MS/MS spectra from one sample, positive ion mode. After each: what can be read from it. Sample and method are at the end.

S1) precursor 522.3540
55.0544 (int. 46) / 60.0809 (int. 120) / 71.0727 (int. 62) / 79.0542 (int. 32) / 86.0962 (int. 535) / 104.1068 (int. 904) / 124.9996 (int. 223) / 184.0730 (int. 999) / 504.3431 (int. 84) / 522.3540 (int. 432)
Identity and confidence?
Level 3: LPC 18:1 | C26H52NO7P | [M+H]+. RT = 7.7 min.
Peaks: 522.3540 C26H53NO7P+ precursor; 504.3431 C26H51NO6P+ (H2O lost); 184.0730 C5H15NO4P+; 124.9996 C2H6O4P+; 104.1068 C5H14NO+; 86.0962 C5H12N+; 60.0809 C3H10N+; 55.0544 C4H7+

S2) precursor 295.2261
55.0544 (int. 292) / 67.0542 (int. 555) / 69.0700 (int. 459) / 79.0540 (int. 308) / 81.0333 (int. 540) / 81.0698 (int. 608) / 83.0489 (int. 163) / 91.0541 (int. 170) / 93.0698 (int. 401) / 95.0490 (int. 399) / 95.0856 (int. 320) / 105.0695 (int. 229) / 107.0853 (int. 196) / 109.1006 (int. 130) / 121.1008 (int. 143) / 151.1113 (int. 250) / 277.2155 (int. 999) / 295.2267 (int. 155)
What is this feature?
Composition C18H31O3+; not identified further. (p = 1.00). RT = 7.7 min.
Peaks: 295.2267 C18H31O3+ precursor; 277.2155 C18H29O2+ (H2O lost); 151.1113 C10H15O+ (C8H16O2 lost); 121.1008 C9H13+ (C9H18O3 lost); 109.1006 C8H13+ (C10H18O3 lost); 107.0853 C8H11+ (C10H20O3 lost); 105.0695 C8H9+ (C10H22O3 lost); 95.0856 C7H11+; 95.0490 C6H7O+; 93.0698 C7H9+; 91.0541 C7H7+; 83.0489 C5H7O+; 81.0698 C6H9+; 81.0333 C5H5O+; 79.0540 C6H7+; 69.0700 C5H9+; 67.0542 C5H7+; 55.0544 C4H7+

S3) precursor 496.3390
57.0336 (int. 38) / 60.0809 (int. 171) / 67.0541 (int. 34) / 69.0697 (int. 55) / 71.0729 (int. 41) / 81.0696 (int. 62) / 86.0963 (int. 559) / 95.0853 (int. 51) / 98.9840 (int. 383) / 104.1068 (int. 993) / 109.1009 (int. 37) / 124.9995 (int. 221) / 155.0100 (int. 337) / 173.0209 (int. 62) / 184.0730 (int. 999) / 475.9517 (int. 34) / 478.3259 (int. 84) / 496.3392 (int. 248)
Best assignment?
Lipid: LPC 16:0 (C24H50NO7P, [M+H]+). RT = 7.7 min.
Peaks: 496.3392 C24H51NO7P+ precursor; 184.0730 C5H15NO4P+; 173.0209 C3H10O6P+; 155.0100 C3H8O5P+; 124.9995 C2H6O4P+; 104.1068 C5H14NO+; 98.9840 H4O4P+; 95.0853 C7H11+; 86.0963 C5H12N+; 81.0696 C6H9+; 69.0697 C5H9+; 60.0809 C3H10N+

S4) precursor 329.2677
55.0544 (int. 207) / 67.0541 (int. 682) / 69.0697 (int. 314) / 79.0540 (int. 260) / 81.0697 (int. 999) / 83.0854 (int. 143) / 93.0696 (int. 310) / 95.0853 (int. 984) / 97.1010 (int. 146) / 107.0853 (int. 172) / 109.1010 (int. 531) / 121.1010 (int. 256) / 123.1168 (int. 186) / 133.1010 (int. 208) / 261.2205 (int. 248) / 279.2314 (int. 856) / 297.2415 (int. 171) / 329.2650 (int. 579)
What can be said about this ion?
Level 3: C19H36O4 | [M+H]+ | 1,2-dihydroxyheptadec-16-en-4-yl acetate or isomer | C(O)C(O)CC(CCCCCCCCCCCC=C)OC(C)=O Could also be MG 16:1. RT = 7.8 min.
Peaks: 329.2650 C19H37O4+ precursor; 133.1010 C10H13+ (C9H24O4 lost); 123.1168 C9H15+; 121.1010 C9H13+; 109.1010 C8H13+; 107.0853 C8H11+; 97.1010 C7H13+; 95.0853 C7H11+; 93.0696 C7H9+; 83.0854 C6H11+; 81.0697 C6H9+; 79.0540 C6H7+; 69.0697 C5H9+; 67.0541 C5H7+; 55.0544 C4H7+

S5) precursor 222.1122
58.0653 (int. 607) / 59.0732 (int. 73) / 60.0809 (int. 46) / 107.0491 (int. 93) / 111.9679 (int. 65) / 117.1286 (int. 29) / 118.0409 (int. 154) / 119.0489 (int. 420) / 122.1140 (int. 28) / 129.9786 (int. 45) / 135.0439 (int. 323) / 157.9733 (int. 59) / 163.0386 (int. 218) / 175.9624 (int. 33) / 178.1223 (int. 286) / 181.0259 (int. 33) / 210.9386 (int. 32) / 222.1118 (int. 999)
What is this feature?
Composition C12H16NO3+; not identified further. (p = 1.00). RT = 7.8 min.
Peaks: 222.1118 C12H16NO3+ precursor; 178.1223 C11H16NO+ (CO2 lost); 163.0386 C9H7O3+ (C3H9N lost); 135.0439 C8H7O2+ (C4H9NO lost); 119.0489 C8H7O+ (C4H9NO2 lost); 118.0409 C8H6O+•; 107.0491 C7H7O+ (C5H9NO2 lost); 60.0809 C3H10N+ (C9H6O3 lost); 58.0653 C3H8N+ (C9H8O3 lost)

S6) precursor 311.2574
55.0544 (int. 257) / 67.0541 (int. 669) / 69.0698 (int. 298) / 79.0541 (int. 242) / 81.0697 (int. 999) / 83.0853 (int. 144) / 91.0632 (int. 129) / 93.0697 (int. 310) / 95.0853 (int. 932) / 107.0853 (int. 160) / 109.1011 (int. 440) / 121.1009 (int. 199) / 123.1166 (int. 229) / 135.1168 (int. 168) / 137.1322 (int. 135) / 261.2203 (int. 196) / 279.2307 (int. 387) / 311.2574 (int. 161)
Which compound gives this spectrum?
Composition C19H35O3+; not identified further. (p = 1.00). RT = 7.8 min.
Peaks: 311.2574 C19H35O3+ precursor; 279.2307 C18H31O2+ (CH4O lost); 261.2203 C18H29O+ (CH6O2 lost); 137.1322 C10H17+ (C9H18O3 lost); 135.1168 C10H15+ (C9H20O3 lost); 123.1166 C9H15+ (C10H20O3 lost); 121.1009 C9H13+ (C10H22O3 lost); 109.1011 C8H13+; 107.0853 C8H11+; 95.0853 C7H11+; 93.0697 C7H9+; 83.0853 C6H11+; 81.0697 C6H9+; 79.0541 C6H7+; 69.0698 C5H9+; 67.0541 C5H7+; 55.0544 C4H7+

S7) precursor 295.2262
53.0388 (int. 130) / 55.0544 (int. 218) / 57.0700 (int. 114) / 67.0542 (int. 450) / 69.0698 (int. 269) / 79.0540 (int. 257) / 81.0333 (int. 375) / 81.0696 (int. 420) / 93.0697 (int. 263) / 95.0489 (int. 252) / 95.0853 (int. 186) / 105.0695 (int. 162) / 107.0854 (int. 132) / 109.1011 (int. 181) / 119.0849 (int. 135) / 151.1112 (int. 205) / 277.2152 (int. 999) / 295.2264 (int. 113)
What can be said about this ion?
Composition C18H31O3+; not identified further. (p = 1.00). RT = 7.8 min.
Peaks: 295.2264 C18H31O3+ precursor; 277.2152 C18H29O2+ (H2O lost); 151.1112 C10H15O+ (C8H16O2 lost); 119.0849 C9H11+ (C9H20O3 lost); 109.1011 C8H13+ (C10H18O3 lost); 107.0854 C8H11+ (C10H20O3 lost); 105.0695 C8H9+ (C10H22O3 lost); 95.0853 C7H11+; 95.0489 C6H7O+; 93.0697 C7H9+; 81.0696 C6H9+; 81.0333 C5H5O+; 79.0540 C6H7+; 69.0698 C5H9+; 67.0542 C5H7+; 57.0700 C4H9+; 55.0544 C4H7+; 53.0388 C4H5+

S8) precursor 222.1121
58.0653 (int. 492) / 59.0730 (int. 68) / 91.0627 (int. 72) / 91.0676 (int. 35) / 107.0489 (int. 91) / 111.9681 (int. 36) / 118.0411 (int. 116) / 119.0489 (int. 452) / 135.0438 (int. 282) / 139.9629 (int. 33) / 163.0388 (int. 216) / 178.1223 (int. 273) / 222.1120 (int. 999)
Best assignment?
Composition C12H16NO3+; not identified further. (p = 1.00). RT = 7.8 min.
Peaks: 222.1120 C12H16NO3+ precursor; 178.1223 C11H16NO+ (CO2 lost); 163.0388 C9H7O3+ (C3H9N lost); 135.0438 C8H7O2+ (C4H9NO lost); 119.0489 C8H7O+ (C4H9NO2 lost); 118.0411 C8H6O+•; 107.0489 C7H7O+ (C5H9NO2 lost); 58.0653 C3H8N+ (C9H8O3 lost)

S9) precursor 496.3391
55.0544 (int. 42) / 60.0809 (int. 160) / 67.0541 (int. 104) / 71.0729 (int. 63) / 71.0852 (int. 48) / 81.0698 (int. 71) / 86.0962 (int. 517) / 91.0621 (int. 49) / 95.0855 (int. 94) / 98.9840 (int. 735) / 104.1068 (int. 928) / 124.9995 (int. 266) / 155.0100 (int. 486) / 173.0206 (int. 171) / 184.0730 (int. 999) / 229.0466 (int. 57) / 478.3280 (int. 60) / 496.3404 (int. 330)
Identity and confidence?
LPC 16:0, C24H50NO7P, [M+H]+; lysophosphatidylcholine by its class-specific fragments. RT = 7.9 min.
Peaks: 496.3404 C24H51NO7P+ precursor; 478.3280 C24H49NO6P+ (H2O lost); 229.0466 C6H14O7P+; 184.0730 C5H15NO4P+; 173.0206 C3H10O6P+; 155.0100 C3H8O5P+; 124.9995 C2H6O4P+; 104.1068 C5H14NO+; 98.9840 H4O4P+; 95.0855 C7H11+; 86.0962 C5H12N+; 81.0698 C6H9+; 71.0852 C5H11+; 67.0541 C5H7+; 60.0809 C3H10N+; 55.0544 C4H7+

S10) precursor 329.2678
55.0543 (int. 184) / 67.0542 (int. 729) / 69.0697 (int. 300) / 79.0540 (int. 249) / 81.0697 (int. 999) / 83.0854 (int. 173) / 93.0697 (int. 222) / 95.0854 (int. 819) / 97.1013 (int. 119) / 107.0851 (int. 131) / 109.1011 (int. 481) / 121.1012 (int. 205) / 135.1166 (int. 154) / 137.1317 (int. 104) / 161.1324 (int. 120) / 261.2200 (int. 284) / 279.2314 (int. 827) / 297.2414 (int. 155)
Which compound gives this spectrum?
Likely formula C19H36O4 ([M+H]+, ion C19H37O4+). (p = 0.86). RT = 7.9 min.
Peaks: 297.2414 C18H33O3+ (CH4O lost); 279.2314 C18H31O2+ (CH6O2 lost); 261.2200 C18H29O+ (CH8O3 lost); 161.1324 C12H17+ (C7H20O4 lost); 137.1317 C10H17+ (C9H20O4 lost); 135.1166 C10H15+ (C9H22O4 lost); 121.1012 C9H13+; 109.1011 C8H13+; 107.0851 C8H11+; 97.1013 C7H13+; 95.0854 C7H11+; 93.0697 C7H9+; 83.0854 C6H11+; 81.0697 C6H9+; 79.0540 C6H7+; 69.0697 C5H9+; 67.0542 C5H7+; 55.0543 C4H7+

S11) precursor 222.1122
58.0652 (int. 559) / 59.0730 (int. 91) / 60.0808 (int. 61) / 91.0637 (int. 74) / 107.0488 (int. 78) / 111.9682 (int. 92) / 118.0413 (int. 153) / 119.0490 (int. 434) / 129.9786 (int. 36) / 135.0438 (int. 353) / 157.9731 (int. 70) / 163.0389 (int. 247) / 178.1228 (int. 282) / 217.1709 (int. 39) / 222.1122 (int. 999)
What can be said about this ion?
Composition C12H16NO3+; not identified further. (p = 1.00). RT = 7.9 min.
Peaks: 222.1122 C12H16NO3+ precursor; 178.1228 C11H16NO+ (CO2 lost); 163.0389 C9H7O3+ (C3H9N lost); 135.0438 C8H7O2+ (C4H9NO lost); 119.0490 C8H7O+ (C4H9NO2 lost); 118.0413 C8H6O+•; 107.0488 C7H7O+ (C5H9NO2 lost); 60.0808 C3H10N+ (C9H6O3 lost); 58.0652 C3H8N+ (C9H8O3 lost)

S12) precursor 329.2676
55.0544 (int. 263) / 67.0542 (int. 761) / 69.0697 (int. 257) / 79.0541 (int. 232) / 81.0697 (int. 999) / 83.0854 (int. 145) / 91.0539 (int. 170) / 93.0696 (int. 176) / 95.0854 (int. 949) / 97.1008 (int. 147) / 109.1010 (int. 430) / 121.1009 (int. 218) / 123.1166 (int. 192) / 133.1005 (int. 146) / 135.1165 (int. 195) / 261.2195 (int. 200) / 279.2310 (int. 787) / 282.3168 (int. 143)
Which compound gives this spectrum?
Likely formula C19H36O4 ([M+H]+, ion C19H37O4+). (p = 0.86). RT = 7.9 min.
Peaks: 279.2310 C18H31O2+ (CH6O2 lost); 135.1165 C10H15+ (C9H22O4 lost); 133.1005 C10H13+ (C9H24O4 lost); 123.1166 C9H15+; 121.1009 C9H13+; 109.1010 C8H13+; 97.1008 C7H13+; 95.0854 C7H11+; 93.0696 C7H9+; 91.0539 C7H7+; 83.0854 C6H11+; 81.0697 C6H9+; 79.0541 C6H7+; 69.0697 C5H9+; 67.0542 C5H7+; 55.0544 C4H7+

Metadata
Sample origin: Mus musculus
Instrument: Q Exactive
Extract: 70% methanol
Material: feces
Title: BAAT knockout mouse metabolome
Repository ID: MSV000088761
